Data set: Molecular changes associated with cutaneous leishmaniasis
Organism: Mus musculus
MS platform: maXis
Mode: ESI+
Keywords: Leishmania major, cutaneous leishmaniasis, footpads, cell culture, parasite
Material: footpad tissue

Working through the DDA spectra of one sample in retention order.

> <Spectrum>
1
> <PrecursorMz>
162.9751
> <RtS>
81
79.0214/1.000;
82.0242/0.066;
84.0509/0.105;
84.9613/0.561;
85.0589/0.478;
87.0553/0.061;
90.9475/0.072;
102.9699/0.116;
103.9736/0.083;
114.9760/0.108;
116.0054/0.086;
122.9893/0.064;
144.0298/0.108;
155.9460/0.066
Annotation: No annotation.

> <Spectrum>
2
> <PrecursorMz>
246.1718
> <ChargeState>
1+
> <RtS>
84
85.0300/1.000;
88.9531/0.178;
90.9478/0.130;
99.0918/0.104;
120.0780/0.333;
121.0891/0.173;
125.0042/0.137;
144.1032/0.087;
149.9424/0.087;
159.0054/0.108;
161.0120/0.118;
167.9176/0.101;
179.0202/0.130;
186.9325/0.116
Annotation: Composition C12H24NO4+; not identified further. (p = 0.93).
Fragment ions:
  m/z 144.1032 C7H14NO2+
  m/z 85.0300 C4H5O2+

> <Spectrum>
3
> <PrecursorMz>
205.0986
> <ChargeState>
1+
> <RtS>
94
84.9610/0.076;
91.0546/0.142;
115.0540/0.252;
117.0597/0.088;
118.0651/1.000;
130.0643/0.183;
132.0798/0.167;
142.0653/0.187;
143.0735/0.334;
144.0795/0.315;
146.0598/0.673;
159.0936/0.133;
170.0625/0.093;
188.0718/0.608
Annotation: Tryptophan, C11H12N2O2, [M+H]+, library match (level 2). SMILES NC(Cc1c[nH]c2ccccc12)C(=O)O.
Fragment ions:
  m/z 188.0718 C11H10NO2+
  m/z 159.0936 C10H11N2+ tryptophan immonium
  m/z 146.0598 C9H8NO+
  m/z 144.0795 C10H10N+
  m/z 142.0653 C10H8N+
  m/z 132.0798 C9H10N+
  m/z 130.0643 C9H8N+ indolylmethyl (quinolinium)
  m/z 118.0651 C8H8N+
  m/z 115.0540 C9H7+
  m/z 91.0546 C7H7+

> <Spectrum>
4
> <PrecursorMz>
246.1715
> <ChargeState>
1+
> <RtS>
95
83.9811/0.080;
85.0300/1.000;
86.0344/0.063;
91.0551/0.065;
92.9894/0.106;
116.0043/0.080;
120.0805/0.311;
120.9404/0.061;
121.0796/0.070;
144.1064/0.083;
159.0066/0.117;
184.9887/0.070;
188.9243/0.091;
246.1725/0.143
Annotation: Composition C12H24NO4+; not identified further. (p = 0.96).
Fragment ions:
  m/z 246.1725 precursor
  m/z 120.0805 C8H10N+
  m/z 91.0551 C7H7+
  m/z 85.0300 C4H5O2+

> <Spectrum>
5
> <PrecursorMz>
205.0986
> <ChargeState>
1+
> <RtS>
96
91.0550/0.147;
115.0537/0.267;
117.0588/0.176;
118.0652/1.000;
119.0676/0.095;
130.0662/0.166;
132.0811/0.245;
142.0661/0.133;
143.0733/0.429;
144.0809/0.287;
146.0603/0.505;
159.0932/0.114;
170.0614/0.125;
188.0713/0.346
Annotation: Composition C11H13N2O2+; not identified further. Likely class: Indoles and derivatives. (p = 0.92).
Fragment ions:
  m/z 188.0713 C11H10NO2+
  m/z 170.0614 C11H8NO+
  m/z 159.0932 C10H11N2+
  m/z 146.0603 C9H8NO+
  m/z 144.0809 C10H10N+
  m/z 142.0661 C10H8N+
  m/z 132.0811 C9H10N+
  m/z 130.0662 C9H8N+
  m/z 118.0652 C8H8N+
  m/z 115.0537 C9H7+
  m/z 91.0550 C7H7+
Ranked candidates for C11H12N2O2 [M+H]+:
  Tryptophan, NC(Cc1c[nH]c2ccccc12)C(=O)O 23%
  none of these 77%

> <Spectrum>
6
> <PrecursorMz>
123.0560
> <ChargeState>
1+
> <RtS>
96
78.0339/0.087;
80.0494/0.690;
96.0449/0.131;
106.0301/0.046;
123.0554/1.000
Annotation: Best structure, with high confidence: Nicotinamide, NC(=O)c1cccnc1 (C6H6N2O, [M+H]+). (p = 0.91).
Fragment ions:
  m/z 123.0554 precursor
  m/z 106.0301 C6H4NO+
  m/z 96.0449 C5H6NO+
  m/z 80.0494 C5H6N+
  m/z 78.0339 C5H4N+
Ranked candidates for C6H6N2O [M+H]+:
  Nicotinamide, NC(=O)c1cccnc1 91%
  none of these 9%

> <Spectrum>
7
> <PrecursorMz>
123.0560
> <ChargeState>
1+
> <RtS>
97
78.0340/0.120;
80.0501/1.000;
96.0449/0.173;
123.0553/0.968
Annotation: Best structure, with high confidence: Nicotinamide, NC(=O)c1cccnc1 (C6H6N2O, [M+H]+). Likely class: Pyridines and derivatives. (p = 0.90).
Fragment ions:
  m/z 123.0553 precursor
  m/z 96.0449 C5H6NO+
  m/z 80.0501 C5H6N+
  m/z 78.0340 C5H4N+
Ranked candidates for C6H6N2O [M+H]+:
  Nicotinamide, NC(=O)c1cccnc1 90%
  none of these 10%

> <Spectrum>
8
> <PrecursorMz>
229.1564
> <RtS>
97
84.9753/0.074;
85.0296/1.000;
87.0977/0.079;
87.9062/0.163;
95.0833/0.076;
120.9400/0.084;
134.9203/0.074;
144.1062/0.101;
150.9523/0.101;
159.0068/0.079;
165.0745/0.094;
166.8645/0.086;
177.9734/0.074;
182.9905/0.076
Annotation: Not annotated.

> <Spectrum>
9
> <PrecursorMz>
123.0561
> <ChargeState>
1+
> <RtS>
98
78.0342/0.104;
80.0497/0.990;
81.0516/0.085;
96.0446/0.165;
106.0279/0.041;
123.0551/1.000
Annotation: Best structure, with high confidence: Nicotinamide, NC(=O)c1cccnc1 (C6H6N2O, [M+H]+). Likely class: Pyridines and derivatives. (p = 0.91).
Fragment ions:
  m/z 123.0551 precursor
  m/z 106.0279 C6H4NO+
  m/z 96.0446 C5H6NO+
  m/z 80.0497 C5H6N+
  m/z 78.0342 C5H4N+
Ranked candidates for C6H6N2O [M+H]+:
  Nicotinamide, NC(=O)c1cccnc1 91%
  none of these 9%

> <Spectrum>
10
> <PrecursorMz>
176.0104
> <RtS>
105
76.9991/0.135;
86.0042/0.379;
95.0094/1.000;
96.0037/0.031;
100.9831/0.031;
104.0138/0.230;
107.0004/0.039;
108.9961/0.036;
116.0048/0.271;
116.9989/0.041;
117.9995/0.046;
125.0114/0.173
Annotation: Not annotated.

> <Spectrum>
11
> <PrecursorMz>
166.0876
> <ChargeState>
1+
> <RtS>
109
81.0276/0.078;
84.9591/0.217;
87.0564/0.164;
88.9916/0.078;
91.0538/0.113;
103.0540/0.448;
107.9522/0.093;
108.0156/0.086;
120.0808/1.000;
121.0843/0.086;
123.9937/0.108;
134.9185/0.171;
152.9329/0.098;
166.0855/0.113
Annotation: C9H12NO2+; most likely C9H11NO2 as [M+H]+. No structure assigned. (p = 0.93).
Fragment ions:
  m/z 166.0855 precursor
  m/z 120.0808 C8H10N+
  m/z 103.0540 C8H7+
  m/z 91.0538 C7H7+
Ranked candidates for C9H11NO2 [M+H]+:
  Phenylalanine, NC(Cc1ccccc1)C(=O)O 39%
  none of these 61%

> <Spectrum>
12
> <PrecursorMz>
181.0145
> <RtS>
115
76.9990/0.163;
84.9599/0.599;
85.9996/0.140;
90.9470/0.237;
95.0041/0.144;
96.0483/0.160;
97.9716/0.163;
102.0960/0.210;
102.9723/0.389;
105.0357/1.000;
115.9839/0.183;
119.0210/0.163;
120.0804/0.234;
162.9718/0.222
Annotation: Unknown.

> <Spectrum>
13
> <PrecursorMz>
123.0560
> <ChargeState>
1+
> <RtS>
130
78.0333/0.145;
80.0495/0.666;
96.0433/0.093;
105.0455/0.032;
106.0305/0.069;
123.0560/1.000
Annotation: Composition C6H7N2O+; not identified further. Likely class: Pyridines and derivatives. (p = 1.00).
Fragment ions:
  m/z 123.0560 precursor
  m/z 106.0305 C6H4NO+
  m/z 105.0455 C6H5N2+
  m/z 96.0433 C5H6NO+
  m/z 80.0495 C5H6N+
  m/z 78.0333 C5H4N+

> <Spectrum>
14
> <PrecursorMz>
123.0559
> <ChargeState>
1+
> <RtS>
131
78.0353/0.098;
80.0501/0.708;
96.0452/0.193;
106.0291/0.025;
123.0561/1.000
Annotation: Composition C6H7N2O+; not identified further. Likely class: Pyridines and derivatives. (p = 1.00).
Fragment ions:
  m/z 123.0561 precursor
  m/z 96.0452 C5H6NO+
  m/z 80.0501 C5H6N+
  m/z 78.0353 C5H4N+

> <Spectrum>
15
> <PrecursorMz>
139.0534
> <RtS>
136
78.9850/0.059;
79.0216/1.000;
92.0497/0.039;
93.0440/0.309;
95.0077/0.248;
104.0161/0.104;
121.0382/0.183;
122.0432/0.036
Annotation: Not annotated.

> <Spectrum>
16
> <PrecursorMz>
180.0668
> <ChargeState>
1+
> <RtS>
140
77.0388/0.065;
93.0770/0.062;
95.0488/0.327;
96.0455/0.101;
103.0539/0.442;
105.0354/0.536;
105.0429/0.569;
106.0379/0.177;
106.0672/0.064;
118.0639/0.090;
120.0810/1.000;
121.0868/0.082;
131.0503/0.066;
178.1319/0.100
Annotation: C9H10NO3+; most likely C9H9NO3 as [M+H]+. No structure assigned. (p = 0.92).
Fragment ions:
  m/z 118.0639 C8H8N+
  m/z 103.0539 C8H7+
  m/z 96.0455 C5H6NO+
  m/z 95.0488 C6H7O+
  m/z 77.0388 C6H5+
Ranked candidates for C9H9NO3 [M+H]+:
  Hippuric acid, O=C(O)CNC(=O)c1ccccc1 26%
  none of these 74%

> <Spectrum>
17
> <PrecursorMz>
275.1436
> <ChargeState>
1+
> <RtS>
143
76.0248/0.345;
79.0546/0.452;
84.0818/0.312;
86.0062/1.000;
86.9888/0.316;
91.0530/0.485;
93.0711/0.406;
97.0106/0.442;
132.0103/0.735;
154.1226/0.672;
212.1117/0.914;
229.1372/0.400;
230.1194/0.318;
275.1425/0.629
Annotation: Tentative composition C12H23N2O3S+. (p = 0.51).
Fragment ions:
  m/z 275.1425 precursor
  m/z 230.1194 C11H20NO2S+
  m/z 229.1372 C11H21N2OS+
  m/z 212.1117 C11H18NOS+
  m/z 154.1226 C9H16NO+
  m/z 132.0103 C4H6NO2S+
  m/z 97.0106 C5H5S+
  m/z 93.0711 C7H9+
  m/z 91.0530 C7H7+
  m/z 86.9888 C3H3OS+
  m/z 86.0062 C3H4NS+
  m/z 84.0818 C5H10N+
  m/z 79.0546 C6H7+

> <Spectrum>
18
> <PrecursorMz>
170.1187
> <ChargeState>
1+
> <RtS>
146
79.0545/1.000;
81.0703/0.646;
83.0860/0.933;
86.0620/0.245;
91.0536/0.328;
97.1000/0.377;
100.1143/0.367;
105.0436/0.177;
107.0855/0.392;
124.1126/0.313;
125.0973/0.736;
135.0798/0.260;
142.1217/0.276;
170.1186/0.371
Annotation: Composition C9H16NO2+; not identified further. (p = 1.00).
Fragment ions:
  m/z 170.1186 precursor
  m/z 142.1217 C8H16NO+
  m/z 135.0798 C9H11O+
  m/z 125.0973 C8H13O+
  m/z 124.1126 C8H14N+
  m/z 107.0855 C8H11+
  m/z 97.1000 C7H13+
  m/z 91.0536 C7H7+
  m/z 83.0860 C6H11+
  m/z 81.0703 C6H9+
  m/z 79.0545 C6H7+

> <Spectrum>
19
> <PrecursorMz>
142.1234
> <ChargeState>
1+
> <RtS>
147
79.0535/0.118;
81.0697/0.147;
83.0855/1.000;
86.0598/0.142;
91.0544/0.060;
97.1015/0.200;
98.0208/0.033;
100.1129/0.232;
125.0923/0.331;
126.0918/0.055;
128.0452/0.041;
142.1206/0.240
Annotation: Composition C8H16NO+; not identified further. (p = 1.00).
Fragment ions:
  m/z 126.0918 C7H12NO+
  m/z 100.1129 C6H14N+
  m/z 97.1015 C7H13+
  m/z 86.0598 C4H8NO+
  m/z 83.0855 C6H11+
  m/z 81.0697 C6H9+
  m/z 79.0535 C6H7+

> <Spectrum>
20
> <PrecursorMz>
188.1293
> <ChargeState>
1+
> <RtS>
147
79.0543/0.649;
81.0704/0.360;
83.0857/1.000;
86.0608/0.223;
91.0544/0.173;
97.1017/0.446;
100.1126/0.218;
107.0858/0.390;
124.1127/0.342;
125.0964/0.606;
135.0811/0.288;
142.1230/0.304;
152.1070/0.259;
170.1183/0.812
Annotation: Composition C9H18NO3+; not identified further. Likely class: Fatty Acyls. (p = 1.00).
Fragment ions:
  m/z 170.1183 C9H16NO2+
  m/z 152.1070 C9H14NO+
  m/z 142.1230 C8H16NO+
  m/z 135.0811 C9H11O+
  m/z 125.0964 C8H13O+
  m/z 124.1127 C8H14N+
  m/z 107.0858 C8H11+
  m/z 100.1126 C6H14N+
  m/z 97.1017 C7H13+
  m/z 91.0544 C7H7+
  m/z 86.0608 C4H8NO+
  m/z 83.0857 C6H11+
  m/z 81.0704 C6H9+
  m/z 79.0543 C6H7+
